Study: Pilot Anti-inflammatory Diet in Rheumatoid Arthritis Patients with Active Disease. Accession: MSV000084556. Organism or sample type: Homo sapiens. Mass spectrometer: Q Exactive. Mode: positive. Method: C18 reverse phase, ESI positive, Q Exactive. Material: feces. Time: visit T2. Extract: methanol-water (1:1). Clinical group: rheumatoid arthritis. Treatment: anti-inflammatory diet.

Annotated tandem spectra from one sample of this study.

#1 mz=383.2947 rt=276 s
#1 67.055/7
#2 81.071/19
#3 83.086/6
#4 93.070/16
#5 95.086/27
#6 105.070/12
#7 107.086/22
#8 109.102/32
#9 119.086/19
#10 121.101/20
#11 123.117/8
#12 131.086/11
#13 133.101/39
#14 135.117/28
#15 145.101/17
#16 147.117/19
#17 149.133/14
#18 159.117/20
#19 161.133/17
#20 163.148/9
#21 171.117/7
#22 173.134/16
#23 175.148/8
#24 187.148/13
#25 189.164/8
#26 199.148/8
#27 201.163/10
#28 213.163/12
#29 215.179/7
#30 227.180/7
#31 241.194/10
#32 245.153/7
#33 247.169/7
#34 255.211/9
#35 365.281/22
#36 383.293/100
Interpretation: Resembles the [M+H-2H2O]+ spectrum of Lithocholic acid (CC(CCC(=O)O)C1CCC2C3CCC4CC(O)CCC4(C)C3CCC12C, m/z 341.2839); the precursor differs by +C2H2O. That gives C26H39O2+. The formula is firmer than the structure.
Peak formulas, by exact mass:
m/z 383.293 precursor
m/z 255.211 C19H27+ loss of C7H12O2
m/z 247.169 C16H23O2+ loss of C10H16
m/z 227.180 C17H23+ loss of C9H16O2
m/z 215.179 C16H23+ loss of C10H16O2
m/z 213.163 C16H21+ loss of C10H18O2
m/z 201.163 C15H21+ loss of C11H18O2
m/z 199.148 C15H19+ loss of C11H20O2
m/z 189.164 C14H21+ loss of C12H18O2
m/z 187.148 C14H19+ loss of C12H20O2
m/z 175.148 C13H19+
m/z 173.134 C13H17+
m/z 171.117 C13H15+
m/z 163.148 C12H19+
m/z 161.133 C12H17+
m/z 159.117 C12H15+
m/z 149.133 C11H17+
m/z 147.117 C11H15+
m/z 145.101 C11H13+
m/z 135.117 C10H15+
m/z 133.101 C10H13+
m/z 131.086 C10H11+
m/z 123.117 C9H15+
m/z 121.101 C9H13+
m/z 119.086 C9H11+
m/z 109.102 C8H13+
m/z 107.086 C8H11+
m/z 105.070 C8H9+
m/z 95.086 C7H11+
m/z 93.070 C7H9+
m/z 83.086 C6H11+
m/z 81.071 C6H9+
m/z 67.055 C5H7+

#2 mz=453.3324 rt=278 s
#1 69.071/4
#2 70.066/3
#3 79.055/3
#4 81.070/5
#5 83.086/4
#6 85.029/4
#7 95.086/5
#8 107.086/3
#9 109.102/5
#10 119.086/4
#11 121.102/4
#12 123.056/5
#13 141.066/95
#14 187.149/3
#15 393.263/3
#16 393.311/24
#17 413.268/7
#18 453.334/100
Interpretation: Formula C25H44N2O5 ([M+H]+), rings plus double bonds: 5. No structure assigned.
Peak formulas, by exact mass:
m/z 453.334 precursor
m/z 393.311 C23H41N2O3+ loss of C2H4O2
m/z 141.066 C6H9N2O2+
m/z 123.056 C6H7N2O+
m/z 121.102 C9H13+
m/z 109.102 C8H13+
m/z 95.086 C7H11+
m/z 81.070 C6H9+
m/z 69.071 C5H9+

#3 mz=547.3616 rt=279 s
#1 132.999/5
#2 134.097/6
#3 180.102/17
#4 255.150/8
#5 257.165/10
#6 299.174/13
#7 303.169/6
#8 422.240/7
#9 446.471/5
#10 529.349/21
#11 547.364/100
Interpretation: No confident match or formula.

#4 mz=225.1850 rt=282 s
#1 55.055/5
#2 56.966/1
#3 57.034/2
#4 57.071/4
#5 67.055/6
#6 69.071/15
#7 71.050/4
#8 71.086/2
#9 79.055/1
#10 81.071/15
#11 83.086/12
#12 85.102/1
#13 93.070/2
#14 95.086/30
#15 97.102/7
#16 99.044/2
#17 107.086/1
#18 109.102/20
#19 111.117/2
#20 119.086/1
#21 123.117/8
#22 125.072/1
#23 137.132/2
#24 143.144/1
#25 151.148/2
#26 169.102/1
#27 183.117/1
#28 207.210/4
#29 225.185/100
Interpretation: Composition C14H25O2+; not identified further.
Peak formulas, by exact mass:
m/z 225.185 precursor
m/z 151.148 C11H19+ loss of C3H6O2
m/z 137.132 C10H17+ loss of C4H8O2
m/z 123.117 C9H15+ loss of C5H10O2
m/z 111.117 C8H15+ loss of C6H10O2
m/z 109.102 C8H13+ loss of C6H12O2
m/z 107.086 C8H11+ loss of C6H14O2
m/z 99.044 C5H7O2+ loss of C9H18
m/z 97.102 C7H13+ loss of C7H12O2
m/z 95.086 C7H11+ loss of C7H14O2
m/z 93.070 C7H9+ loss of C7H16O2
m/z 83.086 C6H11+ loss of C8H14O2
m/z 81.071 C6H9+ loss of C8H16O2
m/z 71.086 C5H11+ loss of C9H14O2
m/z 71.050 C4H7O+ loss of C10H18O
m/z 69.071 C5H9+ loss of C9H16O2
m/z 67.055 C5H7+ loss of C9H18O2
m/z 57.071 C4H9+ loss of C10H16O2
m/z 57.034 C3H5O+ loss of C11H20O
m/z 55.055 C4H7+ loss of C10H18O2

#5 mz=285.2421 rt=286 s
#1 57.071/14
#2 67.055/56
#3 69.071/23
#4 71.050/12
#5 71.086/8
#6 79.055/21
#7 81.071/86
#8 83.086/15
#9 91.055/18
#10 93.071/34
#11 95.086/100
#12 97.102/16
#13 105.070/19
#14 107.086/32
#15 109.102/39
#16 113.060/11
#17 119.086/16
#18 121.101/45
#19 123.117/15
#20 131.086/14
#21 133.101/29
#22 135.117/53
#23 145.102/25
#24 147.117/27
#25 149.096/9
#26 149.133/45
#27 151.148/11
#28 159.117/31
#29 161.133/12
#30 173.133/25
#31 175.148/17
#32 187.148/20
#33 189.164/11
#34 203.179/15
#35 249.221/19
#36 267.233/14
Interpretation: Composition C17H33O3+; not identified further.
Peak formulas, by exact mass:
m/z 267.233 C17H31O2+ loss of H2O
m/z 249.221 C17H29O+ loss of 2 H2O
m/z 203.179 C15H23+ loss of C2H10O3
m/z 189.164 C14H21+ loss of C3H12O3
m/z 187.148 C14H19+ loss of C3H14O3
m/z 151.148 C11H19+ loss of C6H14O3
m/z 149.133 C11H17+ loss of C6H16O3
m/z 149.096 C10H13O+ loss of C7H20O2
m/z 147.117 C11H15+ loss of C6H18O3
m/z 145.102 C11H13+ loss of C6H20O3
m/z 135.117 C10H15+ loss of C7H18O3
m/z 133.101 C10H13+ loss of C7H20O3
m/z 131.086 C10H11+ loss of C7H22O3
m/z 123.117 C9H15+ loss of C8H18O3
m/z 121.101 C9H13+ loss of C8H20O3
m/z 119.086 C9H11+ loss of C8H22O3
m/z 113.060 C6H9O2+ loss of C11H24O
m/z 109.102 C8H13+ loss of C9H20O3
m/z 107.086 C8H11+ loss of C9H22O3
m/z 105.070 C8H9+ loss of C9H24O3
m/z 97.102 C7H13+ loss of C10H20O3
m/z 95.086 C7H11+ loss of C10H22O3
m/z 93.071 C7H9+ loss of C10H24O3
m/z 91.055 C7H7+ loss of C10H26O3
m/z 83.086 C6H11+
m/z 81.071 C6H9+
m/z 79.055 C6H7+
m/z 71.086 C5H11+
m/z 71.050 C4H7O+
m/z 69.071 C5H9+
m/z 67.055 C5H7+
m/z 57.071 C4H9+

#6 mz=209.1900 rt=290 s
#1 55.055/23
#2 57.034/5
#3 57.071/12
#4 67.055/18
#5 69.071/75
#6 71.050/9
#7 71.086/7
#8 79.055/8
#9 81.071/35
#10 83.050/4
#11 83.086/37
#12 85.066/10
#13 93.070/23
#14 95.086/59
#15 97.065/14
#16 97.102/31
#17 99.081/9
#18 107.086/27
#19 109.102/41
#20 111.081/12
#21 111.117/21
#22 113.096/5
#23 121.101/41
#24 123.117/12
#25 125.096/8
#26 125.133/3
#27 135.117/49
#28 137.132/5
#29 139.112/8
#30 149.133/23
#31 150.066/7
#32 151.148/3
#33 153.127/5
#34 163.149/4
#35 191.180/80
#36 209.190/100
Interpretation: C14H26O2, seen as [M+H-H2O]+: FA 14:1. Compound class: fatty acid.
Peak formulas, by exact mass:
m/z 209.190 precursor
m/z 191.180 C14H23+ loss of H2O
m/z 163.149 C12H19+ loss of C2H6O
m/z 153.127 C10H17O+ loss of C4H8
m/z 151.148 C11H19+ loss of C3H6O
m/z 149.133 C11H17+ loss of C3H8O
m/z 139.112 C9H15O+ loss of C5H10
m/z 137.132 C10H17+ loss of C4H8O
m/z 135.117 C10H15+ loss of C4H10O
m/z 125.133 C9H17+ loss of C5H8O
m/z 125.096 C8H13O+ loss of C6H12
m/z 123.117 C9H15+ loss of C5H10O
m/z 121.101 C9H13+ loss of C5H12O
m/z 113.096 C7H13O+ loss of C7H12
m/z 111.117 C8H15+ loss of C6H10O
m/z 111.081 C7H11O+ loss of C7H14
m/z 109.102 C8H13+ loss of C6H12O
m/z 107.086 C8H11+ loss of C6H14O
m/z 99.081 C6H11O+ loss of C8H14
m/z 97.102 C7H13+ loss of C7H12O
m/z 97.065 C6H9O+ loss of C8H16
m/z 95.086 C7H11+ loss of C7H14O
m/z 93.070 C7H9+ loss of C7H16O
m/z 85.066 C5H9O+ loss of C9H16
m/z 83.086 C6H11+ loss of C8H14O
m/z 83.050 C5H7O+ loss of C9H18
m/z 81.071 C6H9+ loss of C8H16O
m/z 79.055 C6H7+ loss of C8H18O

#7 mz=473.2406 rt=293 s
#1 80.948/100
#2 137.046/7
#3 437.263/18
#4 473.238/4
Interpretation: No confident match or formula.

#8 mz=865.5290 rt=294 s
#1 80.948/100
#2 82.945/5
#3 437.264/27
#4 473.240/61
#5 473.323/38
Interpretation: Unassigned.
